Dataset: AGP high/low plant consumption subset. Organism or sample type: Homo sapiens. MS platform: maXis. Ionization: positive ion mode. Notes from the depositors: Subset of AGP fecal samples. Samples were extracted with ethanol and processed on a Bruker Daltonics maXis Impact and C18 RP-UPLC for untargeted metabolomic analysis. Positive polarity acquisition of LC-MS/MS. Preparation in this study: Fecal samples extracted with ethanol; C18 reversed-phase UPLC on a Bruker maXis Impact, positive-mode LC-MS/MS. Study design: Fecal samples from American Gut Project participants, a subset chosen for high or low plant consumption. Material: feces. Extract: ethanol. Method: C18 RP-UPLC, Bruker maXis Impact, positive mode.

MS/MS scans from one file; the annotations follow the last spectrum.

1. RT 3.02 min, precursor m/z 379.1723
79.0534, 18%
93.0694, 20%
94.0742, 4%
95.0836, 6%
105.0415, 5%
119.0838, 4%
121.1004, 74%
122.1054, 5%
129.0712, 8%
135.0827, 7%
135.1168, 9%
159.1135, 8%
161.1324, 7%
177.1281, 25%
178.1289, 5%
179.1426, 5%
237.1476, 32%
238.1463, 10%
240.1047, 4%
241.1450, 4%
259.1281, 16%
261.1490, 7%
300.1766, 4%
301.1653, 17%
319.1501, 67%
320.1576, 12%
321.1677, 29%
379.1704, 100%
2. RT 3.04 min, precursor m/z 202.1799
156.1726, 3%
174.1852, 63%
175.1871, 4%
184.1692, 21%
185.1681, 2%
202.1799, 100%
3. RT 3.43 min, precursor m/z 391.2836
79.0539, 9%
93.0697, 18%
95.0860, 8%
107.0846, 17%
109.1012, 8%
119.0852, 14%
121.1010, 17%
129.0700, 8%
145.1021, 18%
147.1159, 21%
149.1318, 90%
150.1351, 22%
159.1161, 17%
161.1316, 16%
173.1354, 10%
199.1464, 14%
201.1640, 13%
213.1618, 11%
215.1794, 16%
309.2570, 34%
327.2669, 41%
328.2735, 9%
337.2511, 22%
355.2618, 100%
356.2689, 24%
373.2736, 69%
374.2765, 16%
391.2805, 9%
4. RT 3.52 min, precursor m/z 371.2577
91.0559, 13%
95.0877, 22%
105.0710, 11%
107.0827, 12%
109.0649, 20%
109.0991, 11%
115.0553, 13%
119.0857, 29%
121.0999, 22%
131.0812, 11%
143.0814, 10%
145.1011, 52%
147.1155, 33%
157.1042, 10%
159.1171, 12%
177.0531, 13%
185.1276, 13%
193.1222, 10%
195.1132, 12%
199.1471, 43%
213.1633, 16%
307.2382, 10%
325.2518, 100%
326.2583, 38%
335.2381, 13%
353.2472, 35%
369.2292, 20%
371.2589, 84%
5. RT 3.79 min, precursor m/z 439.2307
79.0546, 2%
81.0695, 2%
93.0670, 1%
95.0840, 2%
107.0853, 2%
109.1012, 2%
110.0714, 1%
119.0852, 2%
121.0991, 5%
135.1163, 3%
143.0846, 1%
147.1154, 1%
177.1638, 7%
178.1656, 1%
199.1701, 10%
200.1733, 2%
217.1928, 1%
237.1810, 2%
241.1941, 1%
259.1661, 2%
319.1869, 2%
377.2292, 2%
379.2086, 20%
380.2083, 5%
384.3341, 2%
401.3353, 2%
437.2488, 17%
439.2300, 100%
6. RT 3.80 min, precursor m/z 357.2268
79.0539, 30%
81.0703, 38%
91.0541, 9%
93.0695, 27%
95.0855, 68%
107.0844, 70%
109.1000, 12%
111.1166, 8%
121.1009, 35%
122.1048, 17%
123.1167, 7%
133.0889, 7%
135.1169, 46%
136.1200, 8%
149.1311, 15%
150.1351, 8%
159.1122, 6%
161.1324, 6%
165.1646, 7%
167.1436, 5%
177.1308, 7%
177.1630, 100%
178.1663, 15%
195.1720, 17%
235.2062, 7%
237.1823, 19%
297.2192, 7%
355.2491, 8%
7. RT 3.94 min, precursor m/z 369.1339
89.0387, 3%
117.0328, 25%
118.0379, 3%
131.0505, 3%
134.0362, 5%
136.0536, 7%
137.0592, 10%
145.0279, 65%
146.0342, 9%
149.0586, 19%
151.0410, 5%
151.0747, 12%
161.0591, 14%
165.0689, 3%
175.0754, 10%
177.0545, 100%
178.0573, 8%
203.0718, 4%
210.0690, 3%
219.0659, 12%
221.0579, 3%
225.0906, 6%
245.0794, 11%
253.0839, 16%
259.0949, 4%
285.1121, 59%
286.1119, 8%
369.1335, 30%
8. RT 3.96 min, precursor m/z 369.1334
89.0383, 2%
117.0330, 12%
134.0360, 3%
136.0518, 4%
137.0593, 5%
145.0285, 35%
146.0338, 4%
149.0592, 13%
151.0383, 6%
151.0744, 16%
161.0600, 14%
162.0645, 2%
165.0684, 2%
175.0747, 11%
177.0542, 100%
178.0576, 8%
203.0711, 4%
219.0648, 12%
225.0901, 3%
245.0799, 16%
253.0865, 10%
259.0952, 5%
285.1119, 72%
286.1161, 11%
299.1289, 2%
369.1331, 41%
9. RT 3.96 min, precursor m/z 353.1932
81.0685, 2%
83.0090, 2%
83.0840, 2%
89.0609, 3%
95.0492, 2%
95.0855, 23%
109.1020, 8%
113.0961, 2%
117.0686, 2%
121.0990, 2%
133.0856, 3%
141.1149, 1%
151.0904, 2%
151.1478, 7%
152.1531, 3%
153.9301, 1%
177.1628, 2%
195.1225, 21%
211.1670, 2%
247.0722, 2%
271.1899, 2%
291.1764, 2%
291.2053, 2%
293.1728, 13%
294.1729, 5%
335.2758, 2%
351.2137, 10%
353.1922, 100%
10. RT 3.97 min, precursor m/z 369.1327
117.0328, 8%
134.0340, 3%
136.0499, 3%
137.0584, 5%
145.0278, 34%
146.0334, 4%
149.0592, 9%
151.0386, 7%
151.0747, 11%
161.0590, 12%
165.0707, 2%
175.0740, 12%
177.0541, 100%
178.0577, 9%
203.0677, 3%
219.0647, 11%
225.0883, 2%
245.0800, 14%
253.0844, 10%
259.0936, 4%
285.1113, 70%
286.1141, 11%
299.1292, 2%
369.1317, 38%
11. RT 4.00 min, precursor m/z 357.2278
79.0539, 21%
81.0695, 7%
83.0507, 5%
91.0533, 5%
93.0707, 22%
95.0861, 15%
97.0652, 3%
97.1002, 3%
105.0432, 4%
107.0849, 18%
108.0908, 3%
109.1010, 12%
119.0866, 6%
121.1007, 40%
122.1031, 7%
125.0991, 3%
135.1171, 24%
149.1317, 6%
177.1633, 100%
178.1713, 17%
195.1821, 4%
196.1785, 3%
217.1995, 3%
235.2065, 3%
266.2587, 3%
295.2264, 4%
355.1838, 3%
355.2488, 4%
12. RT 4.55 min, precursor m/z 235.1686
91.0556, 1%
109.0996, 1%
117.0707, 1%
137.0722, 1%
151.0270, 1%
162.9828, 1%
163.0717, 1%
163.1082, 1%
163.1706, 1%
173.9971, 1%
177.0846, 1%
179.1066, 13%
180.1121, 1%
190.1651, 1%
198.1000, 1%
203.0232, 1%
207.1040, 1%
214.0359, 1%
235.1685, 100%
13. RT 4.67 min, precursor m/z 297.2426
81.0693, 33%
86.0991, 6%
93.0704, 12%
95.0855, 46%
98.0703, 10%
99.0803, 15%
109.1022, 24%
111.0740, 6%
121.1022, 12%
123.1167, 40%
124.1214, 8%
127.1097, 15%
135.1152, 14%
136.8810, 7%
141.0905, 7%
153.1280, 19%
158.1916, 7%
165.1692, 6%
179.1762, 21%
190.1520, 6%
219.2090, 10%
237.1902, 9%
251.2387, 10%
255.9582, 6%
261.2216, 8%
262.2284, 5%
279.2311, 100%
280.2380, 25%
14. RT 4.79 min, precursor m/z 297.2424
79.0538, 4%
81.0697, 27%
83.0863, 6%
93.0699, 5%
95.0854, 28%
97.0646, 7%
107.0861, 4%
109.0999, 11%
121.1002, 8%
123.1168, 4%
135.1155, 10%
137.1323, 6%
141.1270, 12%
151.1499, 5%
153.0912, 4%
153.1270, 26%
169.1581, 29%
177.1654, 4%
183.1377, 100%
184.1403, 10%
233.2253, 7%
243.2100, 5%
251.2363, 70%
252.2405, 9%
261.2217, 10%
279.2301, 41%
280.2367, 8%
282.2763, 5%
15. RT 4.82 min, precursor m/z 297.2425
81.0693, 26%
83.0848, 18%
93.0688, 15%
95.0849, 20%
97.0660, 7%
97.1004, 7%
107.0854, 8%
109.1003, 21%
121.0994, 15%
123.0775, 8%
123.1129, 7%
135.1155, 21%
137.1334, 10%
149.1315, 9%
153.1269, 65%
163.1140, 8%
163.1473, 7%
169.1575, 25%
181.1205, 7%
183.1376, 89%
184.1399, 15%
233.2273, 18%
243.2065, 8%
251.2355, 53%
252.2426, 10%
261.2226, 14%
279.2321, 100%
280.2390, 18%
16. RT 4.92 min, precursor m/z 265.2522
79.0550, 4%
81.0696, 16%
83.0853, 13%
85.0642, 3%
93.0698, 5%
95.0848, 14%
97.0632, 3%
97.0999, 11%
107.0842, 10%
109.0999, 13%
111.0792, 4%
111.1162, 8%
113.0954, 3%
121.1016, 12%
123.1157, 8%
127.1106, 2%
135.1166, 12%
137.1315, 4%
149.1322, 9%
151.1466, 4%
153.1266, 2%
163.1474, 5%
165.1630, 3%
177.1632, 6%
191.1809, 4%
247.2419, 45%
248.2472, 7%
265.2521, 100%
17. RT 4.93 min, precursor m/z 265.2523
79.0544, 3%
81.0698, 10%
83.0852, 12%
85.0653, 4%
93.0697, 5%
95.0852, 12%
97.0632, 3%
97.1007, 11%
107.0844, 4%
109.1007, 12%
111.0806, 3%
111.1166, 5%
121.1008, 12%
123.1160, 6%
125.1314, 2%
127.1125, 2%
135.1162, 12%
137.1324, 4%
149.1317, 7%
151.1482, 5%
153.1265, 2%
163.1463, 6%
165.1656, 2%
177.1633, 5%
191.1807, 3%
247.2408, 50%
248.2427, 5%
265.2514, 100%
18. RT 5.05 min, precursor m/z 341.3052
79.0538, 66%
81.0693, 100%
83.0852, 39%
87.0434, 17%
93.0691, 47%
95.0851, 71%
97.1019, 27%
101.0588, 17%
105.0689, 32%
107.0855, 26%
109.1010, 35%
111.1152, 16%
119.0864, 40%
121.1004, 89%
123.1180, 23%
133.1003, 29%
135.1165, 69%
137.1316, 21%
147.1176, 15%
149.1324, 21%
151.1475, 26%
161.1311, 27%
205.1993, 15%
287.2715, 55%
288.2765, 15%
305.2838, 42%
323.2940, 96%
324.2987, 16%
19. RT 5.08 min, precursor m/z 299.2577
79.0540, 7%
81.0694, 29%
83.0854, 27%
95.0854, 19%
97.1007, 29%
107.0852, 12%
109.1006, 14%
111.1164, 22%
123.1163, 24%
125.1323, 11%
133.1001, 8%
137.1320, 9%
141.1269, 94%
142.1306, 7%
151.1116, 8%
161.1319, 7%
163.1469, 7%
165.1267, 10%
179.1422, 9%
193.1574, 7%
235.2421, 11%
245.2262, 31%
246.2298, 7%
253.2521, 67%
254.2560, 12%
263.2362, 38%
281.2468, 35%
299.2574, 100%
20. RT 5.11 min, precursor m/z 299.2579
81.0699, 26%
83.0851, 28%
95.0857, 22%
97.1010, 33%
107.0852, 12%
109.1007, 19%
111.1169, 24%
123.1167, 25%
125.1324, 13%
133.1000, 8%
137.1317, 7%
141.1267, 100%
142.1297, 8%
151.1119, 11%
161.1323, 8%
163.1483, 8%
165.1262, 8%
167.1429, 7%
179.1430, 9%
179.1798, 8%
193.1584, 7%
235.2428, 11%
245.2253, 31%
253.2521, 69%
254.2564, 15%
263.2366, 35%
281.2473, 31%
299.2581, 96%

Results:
1 (379.1723): C18H28NaO7+; most likely C18H28O7 as [M+Na]+. No structure assigned. Likely class: Carboxylic acids and derivatives.
Fragment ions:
  79.0534: C6H7+
  93.0694: C7H9+
  121.1004: C9H13+
  135.1168: C10H15+
  161.1324: C12H17+
  179.1426: C12H19O+
  237.1476: C14H21O3+
  261.1490: C16H21O3+
  319.1501: C16H24NaO5+
  320.1576: C16H25NaO5+•
  379.1704: C18H28NaO7+ (precursor)
2 (202.1799): C11H24NO2+; most likely C11H23NO2 as [M+H]+. No structure assigned.
Chance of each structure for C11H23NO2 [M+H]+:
  CCCCCCCCN(C=O)CCO (in silico): 18%
  none of these: 82%
Fragment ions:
  174.1852: C10H24NO+
  184.1692: C11H22NO+
  202.1799: C11H24NO2+ (precursor)
3 (391.2836): C24H39O4+; most likely C24H38O4 as [M+H]+. No structure assigned.
Chance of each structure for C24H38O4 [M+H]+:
  12-Ketolithocholic acid, CC(CCC(=O)O)C1CCC2C3CCC4CC(O)CCC4(C)C3CC(=O)C12C: 21%
  3beta-Hydroxy-11-oxo-5beta-cholan-24-oic Acid, CC(CCC(=O)O)C1CCC2C3CCC4CC(O)CCC4(C)C3C(=O)CC12C: 6%
  3a,7k-chenodeoxy-cholic-acid, CC(CCC(=O)O)C1CCC2C3C(=O)CC4CC(O)CCC4(C)C3CCC12C: 6%
  7beta-Hydroxy-12-oxo-5beta-cholan-24-oic Acid, CC(CCC(=O)O)C1CCC2C3C(O)CC4CCCCC4(C)C3CC(=O)C12C: 3%
  none of these: 64%
Fragment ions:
  79.0539: C6H7+
  93.0697: C7H9+
  95.0860: C7H11+
  107.0846: C8H11+
  109.1012: C8H13+
  119.0852: C9H11+
  121.1010: C9H13+
  129.0700: C10H9+
  147.1159: C11H15+
  149.1318: C11H17+
  159.1161: C12H15+
  161.1316: C12H17+
  201.1640: C15H21+
  215.1794: C16H23+
  309.2570: C23H33+
  327.2669: C23H35O+
  337.2511: C24H33O+
  355.2618: C24H35O2+
  356.2689: C24H36O2+•
  373.2736: C24H37O3+
  391.2805: C24H39O4+ (precursor)
4 (371.2577): Composition C24H35O3+; not identified further.
Chance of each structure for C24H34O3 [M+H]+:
  CC(CCC(=O)O)C1CCC2C3C=CC4C=CCCC4(C)C3CC(=O)C12C (in silico): 10%
  3-Oxo-5beta-chola-8(14),11-dien-24-oic Acid, CC(CCC(=O)O)C1CCC2=C3CCC4CC(=O)CCC4(C)C3C=CC21C: 4%
  none of these: 86%
Fragment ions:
  109.0649: C7H9O+
  119.0857: C9H11+
  145.1011: C11H13+
  147.1155: C11H15+
  159.1171: C12H15+
  193.1222: C12H17O2+
  199.1471: C15H19+
  213.1633: C16H21+
  325.2518: C23H33O+
  326.2583: C23H34O+•
  353.2472: C24H33O2+
  371.2589: C24H35O3+ (precursor)
5 (439.2307): C21H36NaO8+; most likely C21H36O8 as [M+Na]+. No structure assigned. Likely class: Carboxylic acids and derivatives.
Fragment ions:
  79.0546: C6H7+
  81.0695: C6H9+
  107.0853: C8H11+
  109.1012: C8H13+
  119.0852: C9H11+
  135.1163: C10H15+
  143.0846: C11H11+
  177.1638: C13H21+
  237.1810: C13H26NaO2+
  241.1941: C18H25+
  259.1661: C15H24NaO2+
  319.1869: C17H28NaO4+
  377.2292: C20H34NaO5+
  379.2086: C19H32NaO6+
  439.2300: C21H36NaO8+ (precursor)
6 (357.2268): C19H33O6+; most likely C19H32O6 as [M+H]+. No structure assigned.
Fragment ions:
  79.0539: C6H7+
  81.0703: C6H9+
  91.0541: C7H7+
  93.0695: C7H9+
  95.0855: C7H11+
  107.0844: C8H11+
  109.1000: C8H13+
  111.1166: C8H15+
  121.1009: C9H13+
  123.1167: C9H15+
  135.1169: C10H15+
  149.1311: C11H17+
  161.1324: C12H17+
  167.1436: C11H19O+
  177.1630: C13H21+
7 (369.1339): Putatively curcumin (C21H20O6, [M+H]+): COc1cc(C=CC(=O)CC(=O)C=Cc2ccc(O)c(OC)c2)ccc1O The isomer COc1cc(C=CC(=O)C=C(O)C=Cc2ccc(O)c(OC)c2)ccc1O fits about as well.
Fragment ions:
  89.0387: C7H5+
  117.0328: C8H5O+
  137.0592: C8H9O2+
  145.0279: C9H5O2+
  149.0586: C9H9O2+
  151.0747: C9H11O2+
  161.0591: C10H9O2+
  165.0689: C13H9+
  175.0754: C11H11O2+
  177.0545: C10H9O3+
  225.0906: C15H13O2+
  245.0794: C14H13O4+
  259.0949: C15H15O4+
  285.1121: C17H17O4+
  369.1335: C21H21O6+ (precursor)
8 (369.1334): C21H20O6, seen as [M+H]+. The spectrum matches curcumin, COc1cc(C=CC(=O)CC(=O)C=Cc2ccc(O)c(OC)c2)ccc1O (MSI level 2). Could also be COc1cc(C=CC(=O)C=C(O)C=Cc2ccc(O)c(OC)c2)ccc1O.
Fragment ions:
  117.0330: C8H5O+
  137.0593: C8H9O2+
  145.0285: C9H5O2+
  149.0592: C9H9O2+
  151.0383: C8H7O3+
  151.0744: C9H11O2+
  161.0600: C10H9O2+
  175.0747: C11H11O2+
  177.0542: C10H9O3+
  219.0648: C12H11O4+
  225.0901: C15H13O2+
  245.0799: C14H13O4+
  259.0952: C15H15O4+
  285.1119: C17H17O4+
  369.1331: C21H21O6+ (precursor)
9 (353.1932): C17H30NaO6+; most likely C17H30O6 as [M+Na]+. No structure assigned.
Chance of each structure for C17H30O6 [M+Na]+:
  CCCCCCCCC(OC(C)=O)C(COC(C)=O)OC(C)=O (in silico): 5%
  2,2-bis(acetyloxymethyl)nonyl acetate, CCCCCCCC(COC(C)=O)(COC(C)=O)COC(C)=O: 5%
  none of these: 90%
Fragment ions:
  95.0492: C6H7O+
  95.0855: C7H11+
  113.0961: C7H13O+
  117.0686: C9H9+
  133.0856: C6H13O3+
  151.1478: C11H19+
  177.1628: C13H21+
  195.1225: C8H19O5+
  211.1670: C11H24NaO2+
  271.1899: C15H27O4+
  293.1728: C15H26NaO4+
  353.1922: C17H30NaO6+ (precursor)
10 (369.1327): Level 2: curcumin | C21H20O6 | [M+H]+ | COc1cc(C=CC(=O)CC(=O)C=Cc2ccc(O)c(OC)c2)ccc1O Ambiguous: COc1cc(C=CC(=O)C=C(O)C=Cc2ccc(O)c(OC)c2)ccc1O fits too.
Fragment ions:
  117.0328: C8H5O+
  137.0584: C8H9O2+
  145.0278: C9H5O2+
  149.0592: C9H9O2+
  151.0386: C8H7O3+
  151.0747: C9H11O2+
  161.0590: C10H9O2+
  175.0740: C11H11O2+
  177.0541: C10H9O3+
  219.0647: C12H11O4+
  245.0800: C14H13O4+
  253.0844: C16H13O3+
  285.1113: C17H17O4+
  369.1317: C21H21O6+ (precursor)
11 (357.2278): C19H33O6+; most likely C19H32O6 as [M+H]+. No structure assigned.
Fragment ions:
  79.0539: C6H7+
  81.0695: C6H9+
  91.0533: C7H7+
  93.0707: C7H9+
  95.0861: C7H11+
  107.0849: C8H11+
  109.1010: C8H13+
  121.1007: C9H13+
  135.1171: C10H15+
  149.1317: C11H17+
  177.1633: C13H21+
12 (235.1686): C15H23O2+; most likely C15H22O2 as [M+H]+. No structure assigned.
Chance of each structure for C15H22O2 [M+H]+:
  heptyl 2-methylbenzoate, CCCCCCCOC(=O)c1ccccc1C: 31%
  none of these: 69%
Fragment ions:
  179.1066: C11H15O2+
  235.1685: C15H23O2+ (precursor)
13 (297.2426): Composition C18H33O3+; not identified further.
Fragment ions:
  81.0693: C6H9+
  93.0704: C7H9+
  95.0855: C7H11+
  99.0803: C6H11O+
  123.1167: C9H15+
  141.0905: C8H13O2+
  153.1280: C10H17O+
  261.2216: C18H29O+
  279.2311: C18H31O2+
14 (297.2424): Composition C18H33O3+; not identified further.
Fragment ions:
  81.0697: C6H9+
  83.0863: C6H11+
  93.0699: C7H9+
  95.0854: C7H11+
  97.0646: C6H9O+
  107.0861: C8H11+
  121.1002: C9H13+
  123.1168: C9H15+
  137.1323: C10H17+
  141.1270: C9H17O+
  153.0912: C9H13O2+
  153.1270: C10H17O+
  169.1581: C11H21O+
  183.1377: C11H19O2+
  233.2253: C17H29+
  243.2100: C18H27+
  251.2363: C17H31O+
  261.2217: C18H29O+
  279.2301: C18H31O2+
15 (297.2425): Composition C18H33O3+; not identified further.
Fragment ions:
  81.0693: C6H9+
  83.0848: C6H11+
  93.0688: C7H9+
  95.0849: C7H11+
  97.1004: C7H13+
  107.0854: C8H11+
  109.1003: C8H13+
  149.1315: C11H17+
  153.1269: C10H17O+
  163.1473: C12H19+
  169.1575: C11H21O+
  183.1376: C11H19O2+
  251.2355: C17H31O+
  279.2321: C18H31O2+
16 (265.2522): Composition C18H33O+; not identified further.
Fragment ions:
  79.0550: C6H7+
  81.0696: C6H9+
  83.0853: C6H11+
  85.0642: C5H9O+
  93.0698: C7H9+
  95.0848: C7H11+
  111.0792: C7H11O+
  111.1162: C8H15+
  113.0954: C7H13O+
  121.1016: C9H13+
  123.1157: C9H15+
  127.1106: C8H15O+
  135.1166: C10H15+
  137.1315: C10H17+
  149.1322: C11H17+
  153.1266: C10H17O+
  163.1474: C12H19+
  165.1630: C12H21+
  177.1632: C13H21+
  247.2419: C18H31+
  265.2521: C18H33O+ (precursor)
17 (265.2523): Composition C18H33O+; not identified further.
Fragment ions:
  79.0544: C6H7+
  81.0698: C6H9+
  83.0852: C6H11+
  85.0653: C5H9O+
  93.0697: C7H9+
  95.0852: C7H11+
  97.1007: C7H13+
  107.0844: C8H11+
  109.1007: C8H13+
  111.0806: C7H11O+
  111.1166: C8H15+
  121.1008: C9H13+
  123.1160: C9H15+
  125.1314: C9H17+
  135.1162: C10H15+
  137.1324: C10H17+
  149.1317: C11H17+
  151.1482: C11H19+
  177.1633: C13H21+
  247.2408: C18H31+
  265.2514: C18H33O+ (precursor)
18 (341.3052): C21H41O3+; most likely C21H40O3 as [M+H]+. No structure assigned.
Chance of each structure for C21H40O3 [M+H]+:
  henicosa-12,15-diene-1,2,4-triol, CCCCCC=CCC=CCCCCCCCC(O)CC(O)CO: 27%
  henicosa-12,15-diene-1,2,3-triol, CCCCCC=CCC=CCCCCCCCCC(O)C(O)CO: 5%
  none of these: 68%
Fragment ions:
  79.0538: C6H7+
  81.0693: C6H9+
  83.0852: C6H11+
  87.0434: C4H7O2+
  93.0691: C7H9+
  95.0851: C7H11+
  97.1019: C7H13+
  101.0588: C5H9O2+
  105.0689: C8H9+
  107.0855: C8H11+
  109.1010: C8H13+
  121.1004: C9H13+
  133.1003: C10H13+
  135.1165: C10H15+
  137.1316: C10H17+
  149.1324: C11H17+
  151.1475: C11H19+
  287.2715: C21H35+
  305.2838: C21H37O+
  323.2940: C21H39O2+
19 (299.2577): Composition C18H35O3+; not identified further.
Fragment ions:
  79.0540: C6H7+
  81.0694: C6H9+
  83.0854: C6H11+
  95.0854: C7H11+
  97.1007: C7H13+
  107.0852: C8H11+
  109.1006: C8H13+
  111.1164: C8H15+
  123.1163: C9H15+
  125.1323: C9H17+
  133.1001: C10H13+
  137.1320: C10H17+
  141.1269: C9H17O+
  151.1116: C10H15O+
  161.1319: C12H17+
  163.1469: C12H19+
  235.2421: C17H31+
  245.2262: C18H29+
  253.2521: C17H33O+
  263.2362: C18H31O+
  281.2468: C18H33O2+
  299.2574: C18H35O3+ (precursor)
20 (299.2579): Composition C18H35O3+; not identified further. Likely class: Fatty Acyls.
Fragment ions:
  81.0699: C6H9+
  83.0851: C6H11+
  95.0857: C7H11+
  97.1010: C7H13+
  107.0852: C8H11+
  109.1007: C8H13+
  111.1169: C8H15+
  123.1167: C9H15+
  125.1324: C9H17+
  133.1000: C10H13+
  137.1317: C10H17+
  141.1267: C9H17O+
  151.1119: C10H15O+
  161.1323: C12H17+
  163.1483: C12H19+
  167.1429: C11H19O+
  179.1798: C13H23+
  245.2253: C18H29+
  253.2521: C17H33O+
  263.2366: C18H31O+
  281.2473: C18H33O2+
  299.2581: C18H35O3+ (precursor)
